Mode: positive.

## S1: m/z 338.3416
81.0705 403 C6H9+
83.0861 662 C6H11+
95.0860 472 C7H11+
97.1017 653 C7H13+
100.0760 227 C5H10NO+
109.1015 330 C8H13+
111.1172 323 C8H15+
114.0917 238 C6H12NO+
121.1014 286
135.1170 340 C10H15+
149.1325 245 C11H17+
303.3047 339 C22H39+ (H2O + NH3 lost)
321.3149 404
338.3416 999 C22H44NO+ precursor
Annotation?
The ion is C22H44NO+. Confidence 1.00. Observed at 11.5 min.

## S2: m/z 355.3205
81.0704 205 C6H9+
83.0861 167 C6H11+
85.0654 206 C5H9O+
95.0860 323 C7H11+
97.1016 200 C7H13+
107.0858 120 C8H11+
109.1015 340 C8H13+
123.1170 213 C9H15+
133.1014 125
179.1795 178 C13H23+
189.1637 309 C14H21+
207.1742 188
225.1846 130 C14H25O2+
243.1954 999 C14H27O3+
What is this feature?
The ion is C22H43O3+. Confidence 1.00. Observed at 11.7 min.

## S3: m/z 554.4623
81.0707 61 C6H9+
83.0862 72 C6H11+
85.1019 178 C6H13+
89.0603 999
95.0859 79 C7H11+
97.1015 86 C7H13+
107.0860 73 C8H11+
109.1016 51 C8H13+
112.0874 53
133.0861 593
177.1126 147
299.2939 56
327.2016 118 C14H31O8+
537.4352 101
What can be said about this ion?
Ion C29H64NO8+, likely [M+NH4]+ of C29H60O8; structure open. Confidence 0.95. Observed at 11.5 min.
Possible structures for C29H60O8 [M+NH4]+ (probability): CCCCCCCCCCCCCCCOCCOCCOCCOCCOCCOCCOCCO (0.48); other (0.52)

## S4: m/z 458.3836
81.0705 770 C6H9+
83.0861 374 C6H11+
93.0701 288 C7H9+
95.0860 999 C7H11+
97.1016 353 C7H13+
109.1016 664 C8H13+
111.0445 383 C6H7O2+
121.1014 465
123.1171 392 C9H15+
135.1169 306 C10H15+
279.1952 312
297.2061 308
359.2944 958 C24H39O2+ (C2H13NO3 lost)
377.3048 708 C24H41O3+ (C2H11NO2 lost)
Annotation?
Ion C26H52NO5+, likely [M+NH4]+ of C26H48O5; structure open. Confidence 0.97. Observed at 11.7 min.

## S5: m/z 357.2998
81.0705 322 C6H9+
83.0865 172 C6H11+
93.0706 191 C7H9+
95.0859 428 C7H11+
107.0865 136 C8H11+
109.1017 301 C8H13+
121.1021 177
123.1173 133 C9H15+
135.1173 231 C10H15+
149.1327 728 C11H17+
159.1175 220 C12H15+
167.1430 478 C11H19O+
231.1594 186 C12H23O4+
245.1749 999 C13H25O4+
Annotation?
Ion C21H41O4+, likely [M+H]+ of C21H40O4; structure open. Confidence 0.98. Observed at 11.6 min.

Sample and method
Source given for the study: environmental samples
Mass spectrometer: Q Exactive
Run details: treatment: xenobiotic mix spike; storage ph: 2; material: seawater extracted on PPL resin; dose: 10 ng; setting: coastal seawater pier; time: 20 h
Title: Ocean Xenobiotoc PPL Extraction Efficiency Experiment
